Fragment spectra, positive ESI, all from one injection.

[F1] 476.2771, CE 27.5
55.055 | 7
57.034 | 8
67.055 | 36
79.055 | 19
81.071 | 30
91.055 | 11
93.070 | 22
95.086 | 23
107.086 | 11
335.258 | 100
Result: lysophosphatidylethanolamine; LPE 18:3; C23H42NO7P; [M+H]+. Double-bond position and branching are not determined.
Peak assignments: 335.258 = C21H35O3+ | 107.086 = C8H11+ | 95.086 = C7H11+ | 93.070 = C7H9+ | 91.055 = C7H7+ | 81.071 = C6H9+ | 79.055 = C6H7+ | 67.055 = C5H7+ | 57.034 = C3H5O+ | 55.055 = C4H7+

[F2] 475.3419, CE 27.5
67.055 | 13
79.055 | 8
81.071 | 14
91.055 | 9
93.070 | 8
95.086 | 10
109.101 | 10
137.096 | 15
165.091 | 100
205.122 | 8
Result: Composition C29H47O5+; not identified further. Likely class: Prenol lipids.
Peak assignments: 205.122 = C13H17O2+ | 165.091 = C10H13O2+ | 137.096 = C9H13O+ | 109.101 = C8H13+ | 95.086 = C7H11+ | 93.070 = C7H9+ | 91.055 = C7H7+ | 81.071 = C6H9+ | 79.055 = C6H7+ | 67.055 = C5H7+

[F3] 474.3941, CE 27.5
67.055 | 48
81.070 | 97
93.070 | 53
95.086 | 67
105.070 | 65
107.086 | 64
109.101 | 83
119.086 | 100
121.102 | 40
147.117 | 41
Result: Composition C30H52NO3+; not identified further.
Peak assignments: 147.117 = C11H15+ | 121.102 = C9H13+ | 119.086 = C9H11+ | 109.101 = C8H13+ | 107.086 = C8H11+ | 105.070 = C8H9+ | 95.086 = C7H11+ | 93.070 = C7H9+ | 81.070 = C6H9+ | 67.055 = C5H7+

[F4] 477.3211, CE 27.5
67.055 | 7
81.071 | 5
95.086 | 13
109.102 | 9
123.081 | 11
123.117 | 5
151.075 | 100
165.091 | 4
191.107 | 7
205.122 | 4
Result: Composition C28H45O6+; not identified further. Likely class: Prenol lipids.
Peak assignments: 191.107 = C12H15O2+ | 151.075 = C9H11O2+ | 123.117 = C9H15+ | 123.081 = C8H11O+ | 109.102 = C8H13+ | 95.086 = C7H11+ | 81.071 = C6H9+ | 67.055 = C5H7+

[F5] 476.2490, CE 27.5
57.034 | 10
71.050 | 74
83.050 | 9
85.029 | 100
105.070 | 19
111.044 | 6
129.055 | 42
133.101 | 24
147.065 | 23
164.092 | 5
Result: Likely formula C22H34O10 ([M+NH4]+, ion C22H38NO10+).
Peak assignments: 164.092 = C6H14NO4+ | 147.065 = C6H11O4+ | 133.101 = C10H13+ | 129.055 = C6H9O3+ | 111.044 = C6H7O2+ | 105.070 = C8H9+ | 85.029 = C4H5O2+ | 83.050 = C5H7O+ | 71.050 = C4H7O+ | 57.034 = C3H5O+

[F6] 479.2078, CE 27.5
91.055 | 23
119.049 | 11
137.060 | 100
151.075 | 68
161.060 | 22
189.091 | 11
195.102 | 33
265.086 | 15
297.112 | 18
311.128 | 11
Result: Composition C28H31O7+; not identified further.
Peak assignments: 311.128 = C19H19O4+ | 297.112 = C18H17O4+ | 265.086 = C17H13O3+ | 195.102 = C11H15O3+ | 189.091 = C12H13O2+ | 161.060 = C10H9O2+ | 151.075 = C9H11O2+ | 137.060 = C8H9O2+ | 119.049 = C8H7O+ | 91.055 = C7H7+

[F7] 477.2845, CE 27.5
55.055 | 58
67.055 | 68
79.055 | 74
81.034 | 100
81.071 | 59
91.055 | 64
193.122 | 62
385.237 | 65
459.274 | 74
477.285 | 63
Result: Composition C27H41O7+; not identified further.
Peak assignments: 477.285 = C27H41O7+ (precursor) | 459.274 = C27H39O6+ | 385.237 = C24H33O4+ | 193.122 = C12H17O2+ | 91.055 = C7H7+ | 81.071 = C6H9+ | 81.034 = C5H5O+ | 79.055 = C6H7+ | 67.055 = C5H7+ | 55.055 = C4H7+

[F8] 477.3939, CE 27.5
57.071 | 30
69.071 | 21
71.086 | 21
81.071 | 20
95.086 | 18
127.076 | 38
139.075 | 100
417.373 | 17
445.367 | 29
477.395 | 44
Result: Composition C30H53O4+; not identified further.
Peak assignments: 477.395 = C30H53O4+ (precursor) | 445.367 = C29H49O3+ | 417.373 = C28H49O2+ | 139.075 = C8H11O2+ | 127.076 = C7H11O2+ | 95.086 = C7H11+ | 81.071 = C6H9+ | 71.086 = C5H11+ | 69.071 = C5H9+ | 57.071 = C4H9+

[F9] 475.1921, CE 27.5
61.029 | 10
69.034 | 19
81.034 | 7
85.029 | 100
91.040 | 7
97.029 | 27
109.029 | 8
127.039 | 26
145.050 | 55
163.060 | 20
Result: C20H27NO11, seen as [M+NH4]+. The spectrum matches amygdalin, N#CC(OC1OC(COC2OC(CO)C(O)C(O)C2O)C(O)C(O)C1O)c1ccccc1 (MSI level 2). Stereochemistry is not determined. Belongs to Organic oxygen compounds / Organooxygen compounds.
Peak assignments: 163.060 = C6H11O5+ | 145.050 = C6H9O4+ | 127.039 = C6H7O3+ | 109.029 = C6H5O2+ | 97.029 = C5H5O2+ | 91.040 = C3H7O3+ | 85.029 = C4H5O2+ | 81.034 = C5H5O+ | 69.034 = C4H5O+ | 61.029 = C2H5O2+

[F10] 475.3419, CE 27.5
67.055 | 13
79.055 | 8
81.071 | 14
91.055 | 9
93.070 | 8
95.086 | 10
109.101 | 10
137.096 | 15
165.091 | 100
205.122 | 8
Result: Composition C29H47O5+; not identified further. Likely class: Prenol lipids.
Peak assignments: 205.122 = C13H17O2+ | 165.091 = C10H13O2+ | 137.096 = C9H13O+ | 109.101 = C8H13+ | 95.086 = C7H11+ | 93.070 = C7H9+ | 91.055 = C7H7+ | 81.071 = C6H9+ | 79.055 = C6H7+ | 67.055 = C5H7+

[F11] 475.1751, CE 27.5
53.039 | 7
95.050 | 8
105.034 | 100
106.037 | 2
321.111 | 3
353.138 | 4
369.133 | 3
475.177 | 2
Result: Composition C28H27O7+; not identified further.
Peak assignments: 475.177 = C28H27O7+ (precursor) | 105.034 = C7H5O+ | 95.050 = C6H7O+ | 53.039 = C4H5+

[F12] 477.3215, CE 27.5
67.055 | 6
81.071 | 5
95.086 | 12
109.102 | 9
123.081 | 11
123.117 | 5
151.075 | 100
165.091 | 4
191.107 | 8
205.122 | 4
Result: Composition C28H45O6+; not identified further. Likely class: Prenol lipids.
Peak assignments: 205.122 = C13H17O2+ | 191.107 = C12H15O2+ | 165.091 = C10H13O2+ | 151.075 = C9H11O2+ | 123.117 = C9H15+ | 123.081 = C8H11O+ | 109.102 = C8H13+ | 95.086 = C7H11+ | 81.071 = C6H9+ | 67.055 = C5H7+

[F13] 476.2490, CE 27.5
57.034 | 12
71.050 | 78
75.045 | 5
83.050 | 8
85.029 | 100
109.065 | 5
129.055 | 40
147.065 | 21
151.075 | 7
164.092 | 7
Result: Likely formula C22H34O10 ([M+NH4]+, ion C22H38NO10+).
Peak assignments: 164.092 = C6H14NO4+ | 151.075 = C9H11O2+ | 147.065 = C6H11O4+ | 129.055 = C6H9O3+ | 109.065 = C7H9O+ | 85.029 = C4H5O2+ | 83.050 = C5H7O+ | 75.045 = C3H7O2+ | 71.050 = C4H7O+ | 57.034 = C3H5O+

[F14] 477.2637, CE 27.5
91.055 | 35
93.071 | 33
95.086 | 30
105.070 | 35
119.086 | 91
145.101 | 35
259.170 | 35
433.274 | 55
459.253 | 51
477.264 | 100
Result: Composition C30H37O5+; not identified further.
Peak assignments: 477.264 = C30H37O5+ (precursor) | 459.253 = C30H35O4+ | 433.274 = C29H37O3+ | 259.170 = C17H23O2+ | 145.101 = C11H13+ | 119.086 = C9H11+ | 105.070 = C8H9+ | 95.086 = C7H11+ | 93.071 = C7H9+ | 91.055 = C7H7+

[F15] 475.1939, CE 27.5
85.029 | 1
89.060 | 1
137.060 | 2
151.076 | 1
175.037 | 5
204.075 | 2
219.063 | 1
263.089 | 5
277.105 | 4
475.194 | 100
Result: Likely formula C23H32O9 ([M+Na]+, ion C23H32NaO9+).
Peak assignments: 475.194 = C23H32NaO9+ (precursor) | 277.105 = C13H18NaO5+ | 263.089 = C12H16NaO5+ | 219.063 = C10H12NaO4+ | 204.075 = C10H13NaO3+• | 175.037 = C8H8NaO3+ | 151.076 = C9H11O2+ | 137.060 = C8H9O2+ | 89.060 = C4H9O2+ | 85.029 = C4H5O2+

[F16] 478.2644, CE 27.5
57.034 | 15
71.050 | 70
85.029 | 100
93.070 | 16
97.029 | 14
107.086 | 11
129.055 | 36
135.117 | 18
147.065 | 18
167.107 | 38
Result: Likely formula C22H36O10 ([M+NH4]+, ion C22H40NO10+). Likely class: Prenol lipids.
Ranked candidates for C22H36O10 [M+NH4]+: CC1OC(OCC2OC(OCC3=CCC4CC3C4(C)C)C(O)C(O)C2O)C(O)C(O)C1O (in silico) (0.12) | C=C1C(OC2OC(COC3OC(C)C(O)C(O)C3O)C(O)C(O)C2O)CC2CC1C2(C)C (0.10) | not listed (0.78)
Peak assignments: 167.107 = C10H15O2+ | 147.065 = C6H11O4+ | 135.117 = C10H15+ | 129.055 = C6H9O3+ | 107.086 = C8H11+ | 97.029 = C5H5O2+ | 93.070 = C7H9+ | 85.029 = C4H5O2+ | 71.050 = C4H7O+ | 57.034 = C3H5O+

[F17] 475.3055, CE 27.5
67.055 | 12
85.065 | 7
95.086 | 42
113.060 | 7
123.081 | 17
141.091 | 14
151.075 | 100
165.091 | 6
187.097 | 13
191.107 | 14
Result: Composition C28H43O6+; not identified further. Likely class: Prenol lipids.
Peak assignments: 191.107 = C12H15O2+ | 187.097 = C9H15O4+ | 165.091 = C10H13O2+ | 151.075 = C9H11O2+ | 141.091 = C8H13O2+ | 123.081 = C8H11O+ | 113.060 = C6H9O2+ | 95.086 = C7H11+ | 85.065 = C5H9O+ | 67.055 = C5H7+

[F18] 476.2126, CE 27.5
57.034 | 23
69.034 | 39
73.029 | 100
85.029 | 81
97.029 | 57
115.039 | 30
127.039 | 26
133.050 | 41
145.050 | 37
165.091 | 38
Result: Likely formula C21H30O11 ([M+NH4]+, ion C21H34NO11+). Likely class: Organooxygen compounds.
Ranked candidates for C21H30O11 [M+NH4]+: Gein, C=CCc1ccc(OC2OC(COC3OCC(O)C(O)C3O)C(O)C(O)C2O)c(OC)c1 (0.44) | not listed (0.56)
Peak assignments: 165.091 = C10H13O2+ | 145.050 = C6H9O4+ | 133.050 = C5H9O4+ | 127.039 = C6H7O3+ | 115.039 = C5H7O3+ | 97.029 = C5H5O2+ | 85.029 = C4H5O2+ | 73.029 = C3H5O2+ | 69.034 = C4H5O+ | 57.034 = C3H5O+

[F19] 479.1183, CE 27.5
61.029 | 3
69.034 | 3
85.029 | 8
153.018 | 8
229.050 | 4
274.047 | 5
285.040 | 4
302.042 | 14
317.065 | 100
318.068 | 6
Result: Isorhamnetin-3-O-glucoside, C22H22O12, [M+H]+, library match (level 2). SMILES COc1cc(-c2oc3cc(O)cc(O)c3c(=O)c2OC2OC(CO)C(O)C(O)C2O)ccc1O Stereochemistry is not determined. Class: Flavonoids.
Peak assignments: 317.065 = C16H13O7+ | 302.042 = C15H10O7+• | 285.040 = C15H9O6+ | 229.050 = C13H9O4+ | 153.018 = C7H5O4+ | 85.029 = C4H5O2+ | 69.034 = C4H5O+

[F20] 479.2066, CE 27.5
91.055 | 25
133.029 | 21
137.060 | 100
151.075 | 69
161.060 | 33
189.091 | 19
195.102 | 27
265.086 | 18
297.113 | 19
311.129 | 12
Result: Composition C28H31O7+; not identified further.
Peak assignments: 311.129 = C19H19O4+ | 297.113 = C18H17O4+ | 265.086 = C17H13O3+ | 195.102 = C11H15O3+ | 189.091 = C12H13O2+ | 161.060 = C10H9O2+ | 151.075 = C9H11O2+ | 137.060 = C8H9O2+ | 133.029 = C8H5O2+ | 91.055 = C7H7+

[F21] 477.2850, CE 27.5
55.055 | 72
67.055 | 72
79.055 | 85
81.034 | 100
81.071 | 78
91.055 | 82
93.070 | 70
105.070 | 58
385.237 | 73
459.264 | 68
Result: Composition C27H41O7+; not identified further.
Peak assignments: 105.070 = C8H9+ | 93.070 = C7H9+ | 91.055 = C7H7+ | 81.071 = C6H9+ | 81.034 = C5H5O+ | 79.055 = C6H7+ | 67.055 = C5H7+ | 55.055 = C4H7+

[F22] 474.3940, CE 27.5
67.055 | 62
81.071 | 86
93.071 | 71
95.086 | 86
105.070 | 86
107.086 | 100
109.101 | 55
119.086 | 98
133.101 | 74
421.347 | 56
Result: Composition C30H52NO3+; not identified further.
Peak assignments: 421.347 = C30H45O+ | 133.101 = C10H13+ | 119.086 = C9H11+ | 109.101 = C8H13+ | 107.086 = C8H11+ | 105.070 = C8H9+ | 95.086 = C7H11+ | 93.071 = C7H9+ | 81.071 = C6H9+ | 67.055 = C5H7+

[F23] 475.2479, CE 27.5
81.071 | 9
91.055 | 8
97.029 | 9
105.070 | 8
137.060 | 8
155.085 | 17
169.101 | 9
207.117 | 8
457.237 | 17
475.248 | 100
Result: Best ion formula, uncertain: C30H35O5+.
Peak assignments: 475.248 = C30H35O5+ (precursor) | 457.237 = C30H33O4+ | 207.117 = C16H15+ | 169.101 = C13H13+ | 155.085 = C12H11+ | 137.060 = C8H9O2+ | 105.070 = C8H9+ | 97.029 = C5H5O2+ | 91.055 = C7H7+ | 81.071 = C6H9+

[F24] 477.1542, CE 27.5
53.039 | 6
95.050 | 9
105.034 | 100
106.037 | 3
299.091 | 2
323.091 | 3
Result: Composition C27H25O8+; not identified further.
Peak assignments: 105.034 = C7H5O+ | 95.050 = C6H7O+ | 53.039 = C4H5+

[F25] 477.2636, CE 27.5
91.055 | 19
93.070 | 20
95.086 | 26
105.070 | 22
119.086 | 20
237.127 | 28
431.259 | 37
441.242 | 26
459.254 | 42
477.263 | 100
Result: Composition C30H37O5+; not identified further.
Peak assignments: 477.263 = C30H37O5+ (precursor) | 459.254 = C30H35O4+ | 441.242 = C30H33O3+ | 431.259 = C29H35O3+ | 237.127 = C17H17O+ | 119.086 = C9H11+ | 105.070 = C8H9+ | 95.086 = C7H11+ | 93.070 = C7H9+ | 91.055 = C7H7+

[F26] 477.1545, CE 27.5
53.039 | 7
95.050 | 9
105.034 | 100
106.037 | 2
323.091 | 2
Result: Composition C27H25O8+; not identified further.
Peak assignments: 105.034 = C7H5O+ | 95.050 = C6H7O+ | 53.039 = C4H5+

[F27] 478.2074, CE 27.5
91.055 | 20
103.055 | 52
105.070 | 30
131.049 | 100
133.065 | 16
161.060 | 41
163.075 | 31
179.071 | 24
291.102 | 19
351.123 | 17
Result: Likely formula C24H28O9 ([M+NH4]+, ion C24H32NO9+).
Ranked candidates for C24H28O9 [M+NH4]+: COc1cc(C(O)C(COC(C)=O)Oc2ccc(C=CCOC(C)=O)cc2OC)ccc1O (0.53) | COc1cc(C(O)C(COC(C)=O)Oc2ccc(C=CCOC(C)=O)cc2)cc(OC)c1O (0.03) | not listed (0.44)
Peak assignments: 351.123 = C21H19O5+ | 179.071 = C10H11O3+ | 163.075 = C10H11O2+ | 161.060 = C10H9O2+ | 133.065 = C9H9O+ | 131.049 = C9H7O+ | 105.070 = C8H9+ | 103.055 = C8H7+ | 91.055 = C7H7+

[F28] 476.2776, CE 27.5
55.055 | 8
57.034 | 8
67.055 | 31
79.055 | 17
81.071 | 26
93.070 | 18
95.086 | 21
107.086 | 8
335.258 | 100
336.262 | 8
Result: [M+H]+ of LPE 18:3, C23H42NO7P (rule-based lipid annotation). The chain is known only by its carbons and double bonds.
Peak assignments: 335.258 = C21H35O3+ | 107.086 = C8H11+ | 95.086 = C7H11+ | 93.070 = C7H9+ | 81.071 = C6H9+ | 79.055 = C6H7+ | 67.055 = C5H7+ | 57.034 = C3H5O+ | 55.055 = C4H7+

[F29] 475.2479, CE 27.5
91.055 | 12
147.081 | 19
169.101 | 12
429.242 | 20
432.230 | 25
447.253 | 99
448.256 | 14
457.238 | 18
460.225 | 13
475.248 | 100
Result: Best ion formula, uncertain: C30H35O5+.
Peak assignments: 475.248 = C30H35O5+ (precursor) | 460.225 = C29H32O5+• | 457.238 = C30H33O4+ | 447.253 = C29H35O4+ | 432.230 = C28H32O4+• | 429.242 = C29H33O3+ | 169.101 = C13H13+ | 147.081 = C10H11O+ | 91.055 = C7H7+

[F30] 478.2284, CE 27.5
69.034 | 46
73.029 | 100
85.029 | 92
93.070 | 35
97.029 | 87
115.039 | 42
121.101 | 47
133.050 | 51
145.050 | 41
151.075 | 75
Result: Likely formula C21H32O11 ([M+NH4]+, ion C21H36NO11+).
Ranked candidates for C21H32O11 [M+NH4]+: CC1(C)C2CC=C(C(=O)OC3OC(COC4OCC(O)C(O)C4O)C(O)C(O)C3O)C1C2 (0.21) | C=C(C)C1CC=C(C(=O)OC2OC(COC3OCC(O)C(O)C3O)C(O)C(O)C2O)CC1 (0.09) | not listed (0.70)
Peak assignments: 151.075 = C9H11O2+ | 145.050 = C6H9O4+ | 133.050 = C5H9O4+ | 121.101 = C9H13+ | 115.039 = C5H7O3+ | 97.029 = C5H5O2+ | 93.070 = C7H9+ | 85.029 = C4H5O2+ | 73.029 = C3H5O2+ | 69.034 = C4H5O+

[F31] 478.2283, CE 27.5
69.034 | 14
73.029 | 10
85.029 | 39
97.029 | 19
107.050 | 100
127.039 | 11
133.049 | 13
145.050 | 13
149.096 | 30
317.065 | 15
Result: CC(CCc1ccc(O)cc1)OC1OC(COC2OCC(O)(CO)C2O)C(O)C(O)C1O or a close isomer (C21H32O11, [M+NH4]+). Likely class: Fatty Acyls.
Ranked candidates for C21H32O11 [M+NH4]+: CC(CCc1ccc(O)cc1)OC1OC(COC2OC(CO)C(O)C2O)C(O)C(O)C1O (0.20) | CC(CCc1ccc(O)cc1)OC1OC(COC2OCC(O)(CO)C2O)C(O)C(O)C1O (0.08) | CC(CCc1ccc(O)cc1)OC1OC(COC2OCC(O)C(O)C2O)C(O)C(O)C1O (0.07) | not listed (0.65)
Peak assignments: 149.096 = C10H13O+ | 145.050 = C6H9O4+ | 133.049 = C5H9O4+ | 127.039 = C6H7O3+ | 107.050 = C7H7O+ | 97.029 = C5H5O2+ | 85.029 = C4H5O2+ | 73.029 = C3H5O2+ | 69.034 = C4H5O+

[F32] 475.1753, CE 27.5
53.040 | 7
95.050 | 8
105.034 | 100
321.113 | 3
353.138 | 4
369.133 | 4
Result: Composition C28H27O7+; not identified further.
Peak assignments: 105.034 = C7H5O+ | 95.050 = C6H7O+ | 53.040 = C4H5+

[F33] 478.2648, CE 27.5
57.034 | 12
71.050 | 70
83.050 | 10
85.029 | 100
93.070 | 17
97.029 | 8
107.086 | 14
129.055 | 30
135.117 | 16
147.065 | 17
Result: Likely formula C22H36O10 ([M+NH4]+, ion C22H40NO10+). Likely class: Prenol lipids.
Ranked candidates for C22H36O10 [M+NH4]+: CC1OC(OCC2OC(OCC3=CCC4CC3C4(C)C)C(O)C(O)C2O)C(O)C(O)C1O (in silico) (0.12) | C=C1C(OC2OC(COC3OC(C)C(O)C(O)C3O)C(O)C(O)C2O)CC2CC1C2(C)C (0.10) | not listed (0.78)
Peak assignments: 147.065 = C6H11O4+ | 135.117 = C10H15+ | 129.055 = C6H9O3+ | 107.086 = C8H11+ | 97.029 = C5H5O2+ | 93.070 = C7H9+ | 85.029 = C4H5O2+ | 83.050 = C5H7O+ | 71.050 = C4H7O+ | 57.034 = C3H5O+

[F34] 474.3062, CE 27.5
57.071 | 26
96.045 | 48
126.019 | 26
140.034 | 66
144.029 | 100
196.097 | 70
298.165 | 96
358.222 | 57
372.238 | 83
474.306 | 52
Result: Likely formula C24H43NO8 ([M+H]+, ion C24H44NO8+). Likely class: Carboxylic acids and derivatives.
Ranked candidates for C24H43NO8 [M+H]+: CCCCOC(=O)CC(NC(CC(=O)OCCCC)C(=O)OCCCC)C(=O)OCCCC (in silico) (0.16) | not listed (0.84)
Peak assignments: 474.306 = C24H44NO8+ (precursor) | 372.238 = C19H34NO6+ | 358.222 = C18H32NO6+ | 298.165 = C15H24NO5+ | 196.097 = C10H14NO3+ | 144.029 = C5H6NO4+ | 140.034 = C6H6NO3+ | 126.019 = C5H4NO3+ | 96.045 = C5H6NO+ | 57.071 = C4H9+

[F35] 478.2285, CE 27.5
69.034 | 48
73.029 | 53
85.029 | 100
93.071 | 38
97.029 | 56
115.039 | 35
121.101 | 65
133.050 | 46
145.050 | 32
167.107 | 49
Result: Likely formula C21H32O11 ([M+NH4]+, ion C21H36NO11+).
Ranked candidates for C21H32O11 [M+NH4]+: CC1(C)C2CC=C(C(=O)OC3OC(COC4OCC(O)C(O)C4O)C(O)C(O)C3O)C1C2 (0.21) | C=C(C)C1CC=C(C(=O)OC2OC(COC3OCC(O)C(O)C3O)C(O)C(O)C2O)CC1 (0.09) | not listed (0.70)
Peak assignments: 167.107 = C10H15O2+ | 145.050 = C6H9O4+ | 133.050 = C5H9O4+ | 121.101 = C9H13+ | 115.039 = C5H7O3+ | 97.029 = C5H5O2+ | 93.071 = C7H9+ | 85.029 = C4H5O2+ | 73.029 = C3H5O2+ | 69.034 = C4H5O+

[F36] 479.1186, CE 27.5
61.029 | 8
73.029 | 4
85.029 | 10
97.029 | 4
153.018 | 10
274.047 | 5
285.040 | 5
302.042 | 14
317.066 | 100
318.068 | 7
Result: Putatively Isorhamnetin-3-O-glucoside (C22H22O12, [M+H]+): COc1cc(-c2oc3cc(O)cc(O)c3c(=O)c2OC2OC(CO)C(O)C(O)C2O)ccc1O Regioisomers cannot be ruled out by MS2. (Phenylpropanoids and polyketides / Flavonoids).
Peak assignments: 317.066 = C16H13O7+ | 302.042 = C15H10O7+• | 285.040 = C15H9O6+ | 153.018 = C7H5O4+ | 97.029 = C5H5O2+ | 85.029 = C4H5O2+ | 73.029 = C3H5O2+ | 61.029 = C2H5O2+

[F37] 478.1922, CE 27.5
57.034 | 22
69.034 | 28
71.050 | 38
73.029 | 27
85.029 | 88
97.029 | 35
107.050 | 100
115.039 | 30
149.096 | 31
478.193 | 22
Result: Likely formula C20H28O12 ([M+NH4]+, ion C20H32NO12+).
Peak assignments: 478.193 = C20H32NO12+ (precursor) | 149.096 = C10H13O+ | 115.039 = C5H7O3+ | 107.050 = C7H7O+ | 97.029 = C5H5O2+ | 85.029 = C4H5O2+ | 73.029 = C3H5O2+ | 71.050 = C4H7O+ | 69.034 = C4H5O+ | 57.034 = C3H5O+

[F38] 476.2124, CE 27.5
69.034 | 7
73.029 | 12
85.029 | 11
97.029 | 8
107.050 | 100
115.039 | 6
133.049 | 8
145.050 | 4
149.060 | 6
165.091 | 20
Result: Likely formula C21H30O11 ([M+NH4]+, ion C21H34NO11+). Likely class: Organooxygen compounds.
Peak assignments: 165.091 = C10H13O2+ | 149.060 = C9H9O2+ | 145.050 = C6H9O4+ | 133.049 = C5H9O4+ | 115.039 = C5H7O3+ | 107.050 = C7H7O+ | 97.029 = C5H5O2+ | 85.029 = C4H5O2+ | 73.029 = C3H5O2+ | 69.034 = C4H5O+

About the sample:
Source given for the study: Schisandra chinensis
Acquired on: Q Exactive
Project: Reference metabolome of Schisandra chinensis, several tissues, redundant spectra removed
